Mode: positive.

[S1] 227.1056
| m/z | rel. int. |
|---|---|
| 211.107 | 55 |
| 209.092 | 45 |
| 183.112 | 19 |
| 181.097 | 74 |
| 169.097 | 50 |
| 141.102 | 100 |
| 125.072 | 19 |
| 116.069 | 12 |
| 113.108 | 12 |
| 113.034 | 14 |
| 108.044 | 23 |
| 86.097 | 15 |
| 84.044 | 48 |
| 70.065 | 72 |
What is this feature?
Fragment formulas: 181.097 C9H13N2O2+, 169.097 C8H13N2O2+, 141.102 C7H13N2O+, 70.065 C4H8N+. Ion C10H15N2O4+, likely [M+H]+ of C10H14N2O4; structure open. Elutes at 69 s.
Ranked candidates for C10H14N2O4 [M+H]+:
- Cyclo(Pro-Glu), O=C(O)CCC1NC(=O)C2CCCN2C1=O: 0.50
- other: 0.50

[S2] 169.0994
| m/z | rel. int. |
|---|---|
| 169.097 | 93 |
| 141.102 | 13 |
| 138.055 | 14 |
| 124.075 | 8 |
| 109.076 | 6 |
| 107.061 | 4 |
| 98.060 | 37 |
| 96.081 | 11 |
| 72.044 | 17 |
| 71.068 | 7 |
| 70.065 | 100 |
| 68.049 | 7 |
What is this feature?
Peaks explained: 141.102 C7H13N2O+, 138.055 C7H8NO2+, 98.060 C5H8NO+, 96.081 C6H10N+, 72.044 C3H6NO+, 70.065 C4H8N+. The ion is C8H13N2O2+. May be an in-source fragment. Elutes at 71 s.

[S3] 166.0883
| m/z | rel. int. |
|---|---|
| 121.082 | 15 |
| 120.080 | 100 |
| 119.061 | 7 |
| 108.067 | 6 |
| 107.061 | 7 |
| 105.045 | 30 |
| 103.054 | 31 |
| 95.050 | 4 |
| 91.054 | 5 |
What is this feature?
Assigned ions: 120.080 C8H10N+, 103.054 C8H7+, 95.050 C6H7O+, 91.054 C7H7+. Ion C9H12NO2+, likely [M+H]+ of C9H11NO2; structure open. Elutes at 68 s.
Ranked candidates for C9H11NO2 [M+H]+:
- Phenylalanine, NC(Cc1ccccc1)C(=O)O: 0.20
- other: 0.80

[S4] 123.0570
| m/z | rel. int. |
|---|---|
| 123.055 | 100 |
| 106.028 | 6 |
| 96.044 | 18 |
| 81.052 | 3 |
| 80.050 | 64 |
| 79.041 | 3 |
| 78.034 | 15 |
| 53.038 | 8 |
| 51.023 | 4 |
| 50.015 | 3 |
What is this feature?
Level 2: Nicotinamide | C6H6N2O | [M+H]+ | n1cccc(C(N)=O)c1. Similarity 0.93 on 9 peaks. Elutes at 62 s.

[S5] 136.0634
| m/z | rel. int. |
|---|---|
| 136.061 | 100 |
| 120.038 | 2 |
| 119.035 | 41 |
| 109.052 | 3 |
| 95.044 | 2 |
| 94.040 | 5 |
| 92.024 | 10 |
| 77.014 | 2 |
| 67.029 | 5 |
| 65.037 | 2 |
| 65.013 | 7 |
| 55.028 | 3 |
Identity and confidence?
The ion is C5H6N5+. Elutes at 53 s.

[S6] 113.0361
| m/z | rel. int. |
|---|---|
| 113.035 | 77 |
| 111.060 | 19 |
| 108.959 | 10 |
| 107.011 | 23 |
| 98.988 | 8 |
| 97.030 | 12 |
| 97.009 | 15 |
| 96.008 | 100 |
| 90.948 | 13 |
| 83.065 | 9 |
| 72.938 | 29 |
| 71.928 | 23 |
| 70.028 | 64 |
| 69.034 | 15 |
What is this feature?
Fragment formulas: 96.008 C4H2NO2+, 70.028 C3H4NO+. Ion C4H5N2O2+, likely [M+H]+ of C4H4N2O2; structure open. Elutes at 61 s.
Ranked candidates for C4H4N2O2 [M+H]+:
- Uracil, O=c1cc[nH]c(=O)[nH]1: 0.44
- other: 0.56

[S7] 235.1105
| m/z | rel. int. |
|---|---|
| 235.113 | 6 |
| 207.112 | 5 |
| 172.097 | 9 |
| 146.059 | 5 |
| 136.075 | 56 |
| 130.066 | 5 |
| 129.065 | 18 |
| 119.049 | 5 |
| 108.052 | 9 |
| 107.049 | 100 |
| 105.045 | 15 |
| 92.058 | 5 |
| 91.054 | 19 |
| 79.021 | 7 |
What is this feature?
Ion C12H15N2O3+, likely [M+H]+ of C12H14N2O3; structure open. Likely class: Carboxylic acids and derivatives. Elutes at 70 s.
Ranked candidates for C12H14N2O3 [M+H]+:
- cyclo(L-Tyr-Ala), CC1NC(=O)C(Cc2ccc(O)cc2)NC1=O: 0.39
- CN1CC(=O)NC(Cc2ccc(O)cc2)C1=O (in silico): 0.04
- other: 0.57

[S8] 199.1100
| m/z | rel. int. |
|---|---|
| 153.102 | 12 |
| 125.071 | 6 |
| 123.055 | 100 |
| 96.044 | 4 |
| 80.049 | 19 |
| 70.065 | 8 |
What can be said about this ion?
The ion is C9H15N2O3+. Elutes at 67 s.

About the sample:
MS platform: Xevo G2 Q-Tof
Run type: medium control
Data set: Stachybotrys at
Repository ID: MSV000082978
